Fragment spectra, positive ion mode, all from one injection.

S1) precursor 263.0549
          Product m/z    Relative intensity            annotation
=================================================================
               79.055                    26
               81.070                    25
               85.065                    27
               97.029                    34
               97.065                   709
               97.101                    20
               98.068                    59
               99.044                    54             C5H7O2+
              109.101                    24
              115.039                   224             C5H7O3+
              115.076                   435
              116.079                    34
              117.055                    41
              123.081                    36
              125.096                    54
              133.101                    22
              149.023                   999
              150.027                    93
              151.112                    31
              167.034                    25
              191.143                    22
              193.013                    31
              209.153                    95
              210.157                    37
              227.128                    22
              227.164                    60
              228.167                    23
              255.143                    20
Annotation: Ion formula probably C13H11O6+. Estimated probability 0.87. Elutes at 155 s.

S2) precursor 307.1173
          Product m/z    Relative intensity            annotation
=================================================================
               79.055                    56               C6H7+
               81.070                   198               C6H9+
               83.050                   101              C5H7O+
               85.065                    63              C5H9O+
               93.070                    58               C7H9+
               95.050                    92              C6H7O+
               95.086                   307              C7H11+
               97.065                   343              C6H9O+
               99.044                   168             C5H7O2+
               99.081                   199             C6H11O+
              107.086                   101              C8H11+
              109.065                    94              C7H9O+
              111.081                    80             C7H11O+
              113.060                    52             C6H9O2+
              123.081                   444
              125.060                   117             C7H9O2+
              125.096                   123
              135.080                    57             C9H11O+
              141.091                   597            C8H13O2+
              142.094                    58
              143.070                    83            C7H11O3+
              149.023                   999
              149.096                    53            C10H13O+
              150.026                    72
              167.034                    54             C8H7O4+
              181.049                    69             C9H9O4+
              205.122                    55           C13H17O2+
              307.115                    71 C16H19O6+ precursor
Annotation: The ion is C16H19O6+. Estimated probability 0.94. Elutes at 159 s.

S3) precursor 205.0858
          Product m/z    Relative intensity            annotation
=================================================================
               91.055                    43               C7H7+
              105.070                    39
              107.086                    44              C8H11+
              109.065                    53              C7H9O+
              115.054                   136               C9H7+
              117.070                   420               C9H9+
              118.073                    43
              119.086                    54              C9H11+
              123.080                    34
              131.086                    33
              145.065                   999             C10H9O+
              145.101                    59
              146.068                   130
              147.080                    58            C10H11O+
              147.117                    37
              149.023                   525
              149.096                   192            C10H13O+
              155.060                   138
              161.060                    79            C10H9O2+
              161.096                    39
              163.075                    43           C10H11O2+
              163.112                    80
              173.060                   824            C11H9O2+
              174.063                   115
              189.127                    42
              190.062                   223          C11H10O3+•
              191.066                    36
              205.086                   218 C12H13O3+ precursor
Annotation: The ion is C12H13O3+. Estimated probability 1.00. Elutes at 161 s.

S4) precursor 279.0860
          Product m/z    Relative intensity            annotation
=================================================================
               85.065                    36
               95.050                    38
              113.060                   358             C6H9O2+
              114.063                    29
              131.070                    14
              149.023                   999
              150.026                   108
              167.034                    64             C8H7O4+
              227.127                    10
Annotation: Ion formula probably C14H15O6+. Estimated probability 0.58. Elutes at 162 s.

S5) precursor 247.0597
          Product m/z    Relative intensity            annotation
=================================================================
               81.034                    13
               95.086                    11
               99.044                   592             C5H7O2+
              100.048                    41
              121.029                    22
              124.087                    26
              131.086                    14
              149.023                   999
              150.027                   105
              150.066                    32
              159.080                    25
              187.075                    26
              217.086                    38
Annotation: Ion formula probably C13H11O5+. Estimated probability 0.81. Elutes at 163 s.

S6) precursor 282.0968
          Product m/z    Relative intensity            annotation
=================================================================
               81.070                    42               C6H9+
               93.070                    40
               95.050                    41              C6H7O+
               95.086                    38
               97.065                    37
               99.044                   999             C5H7O2+
               99.081                    35
              100.048                    51
              101.060                    35
              109.065                    40
              111.081                    31
              113.060                    32
              117.055                   249             C5H9O3+
              121.028                    32
              123.081                    45
              125.060                    52             C7H9O2+
              135.080                    42             C9H11O+
              137.096                    45             C9H13O+
              149.023                   474
              150.027                    83
              151.028                    51
              165.091                    68           C10H13O2+
              183.102                    76           C10H15O3+
              247.060                   270           C13H11O5+
              248.063                    47
              265.070                   293           C13H13O6+
              265.143                    43
              266.074                    54
Annotation: Ion formula probably C13H16NO6+. Estimated probability 0.63. Elutes at 163 s.

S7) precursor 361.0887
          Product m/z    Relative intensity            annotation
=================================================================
               76.040                    91
               81.070                   125               C6H9+
               85.029                    90             C4H5O2+
               93.070                   102               C7H9+
               95.051                   113
               95.086                   152              C7H11+
               97.065                   107              C6H9O+
               99.044                   182             C5H7O2+
              107.086                   131              C8H11+
              109.066                   123
              109.101                   103              C8H13+
              113.060                    91             C6H9O2+
              123.081                   103
              125.060                    87             C7H9O2+
              125.096                   119
              127.077                   101
              149.025                   295
              153.091                    93            C9H13O2+
              167.070                   316            C9H11O3+
              181.050                   286             C9H9O4+
              181.088                    87
              189.016                   106           C8H6NaO4+
              190.134                   100
              200.118                   137
              213.073                   489          C8H14NaO5+
              251.200                    90
              262.118                   125
              361.089                   999 C16H18NaO8+ precursor
Annotation: The ion is C16H18NaO8+. Class: Carboxylic acids and derivatives. This ion alone may not settle the call. Estimated probability 0.95. Elutes at 172 s.

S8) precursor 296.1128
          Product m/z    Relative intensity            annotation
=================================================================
               83.050                    95              C5H7O+
               85.065                    70              C5H9O+
               95.050                    37
              107.049                    23
              113.060                   999             C6H9O2+
              114.063                    80
              131.070                   297            C6H11O3+
              132.074                    25
              133.065                    46              C9H9O+
              149.023                   271
              150.027                    27
Annotation: Ion C14H18NO6+, likely [M+NH4]+ of C14H14O6; structure open. Estimated probability 0.96. Elutes at 172 s.
Possible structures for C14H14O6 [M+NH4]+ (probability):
  0.08 O=C(O)c1ccccc1C(=O)OC1COC2CCOC21 (in silico)
  0.07 C=C(C)C(=O)C(O)COC(=O)c1ccccc1C(=O)O
  0.05 2-(4,4-dimethyl-2-oxooxolan-3-yl)oxycarbonylbenzoic acid, CC1(C)COC(=O)C1OC(=O)c1ccccc1C(=O)O
  0.04 2-(5-hydroxy-2-methylpent-2-enoyl)oxycarbonylbenzoic acid, CC(=CCCO)C(=O)OC(=O)c1ccccc1C(=O)O
  0.76 something else

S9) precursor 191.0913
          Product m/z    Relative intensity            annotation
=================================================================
               79.055                    54               C6H7+
               81.070                   453               C6H9+
               85.065                   141              C5H9O+
               91.055                    54               C7H7+
               93.070                    74               C7H9+
               95.050                    61              C6H7O+
              105.070                   146
              107.086                    67
              109.065                   999              C7H9O+
              110.068                    96
              119.086                    61
              127.075                   865            C7H11O2+
              128.079                    82
              131.086                    94
              133.065                   131
              133.101                   187
              135.080                    74
              137.060                   113             C8H9O2+
              145.101                   109
              147.117                    51
              149.023                   159
              149.096                    64
              155.070                    66            C8H11O3+
              161.060                   148
              163.112                    65
              173.081                   548            C8H13O4+
              173.132                    72
              174.084                    56
Annotation: Ion C8H15O5+, likely [M+H]+ of C8H14O5; structure open. Estimated probability 0.85. Elutes at 173 s.

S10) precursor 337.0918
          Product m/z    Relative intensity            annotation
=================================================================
               81.070                    36
               83.050                    15
               85.065                    41              C5H9O+
               93.070                    19
               95.050                    52              C6H7O+
               95.086                    13
               97.065                    14
               99.044                    20
              107.086                    14
              109.065                    75              C7H9O+
              111.044                    39
              111.081                    14
              113.060                   203             C6H9O2+
              123.081                    18
              125.060                    14
              125.096                    25
              127.075                    80            C7H11O2+
              135.080                    16
              137.060                    20
              149.023                   999
              150.027                    96
              153.091                    20
              155.070                   111            C8H11O3+
              167.034                    22
              171.065                    25
              173.081                   130            C8H13O4+
              207.029                   293            C10H7O5+
              208.032                    35
Annotation: Ion formula probably C16H17O8+. This ion alone may not settle the call. Estimated probability 0.79. Elutes at 173 s.

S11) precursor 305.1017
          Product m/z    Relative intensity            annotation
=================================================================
               79.055                    41               C6H7+
               81.070                   153               C6H9+
               83.050                    53              C5H7O+
               87.045                    45             C4H7O2+
               93.070                   117               C7H9+
               95.050                    63              C6H7O+
               95.086                   333              C7H11+
               97.065                   429              C6H9O+
               99.044                   202             C5H7O2+
               99.081                    33
              109.065                    40              C7H9O+
              111.081                   133             C7H11O+
              113.060                    36
              113.096                    33
              115.076                    54            C6H11O2+
              121.065                    57              C8H9O+
              123.081                   234
              125.096                    37
              127.112                    30
              139.075                   293            C8H11O2+
              140.079                    35
              141.091                   319            C8H13O2+
              149.023                   999
              150.027                    47
              157.086                   129            C8H13O3+
              167.034                    40             C8H7O4+
              181.049                    49             C9H9O4+
              229.106                    33
Annotation: Ion C16H17O6+, likely [M+H]+ of C16H16O6; structure open. Estimated probability 0.79. Elutes at 174 s.

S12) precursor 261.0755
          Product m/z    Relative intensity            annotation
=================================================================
               79.055                    34
               85.065                   515
               86.069                    35
               95.050                   166              C6H7O+
               96.053                    11
               97.065                   799              C6H9O+
              113.060                   999             C6H9O2+
              114.063                    77
              115.075                    67
              121.029                    10
              149.023                   872
              150.027                    39
              167.034                    32
              261.073                    12 C14H13O5+ precursor
Annotation: Ion formula probably C14H13O5+. Estimated probability 0.64. Elutes at 174 s.

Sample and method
Species named by the depositors: Bike
MS platform: Q Exactive
Preparation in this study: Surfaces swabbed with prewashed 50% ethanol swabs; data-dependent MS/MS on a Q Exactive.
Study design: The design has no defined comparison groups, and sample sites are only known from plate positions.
Extract: 50% ethanol swab
Setting: bike and helmet surfaces
Material: swab of bike, helmet or lock surface
Data set: Wide MS Course Human Habitat Group 1
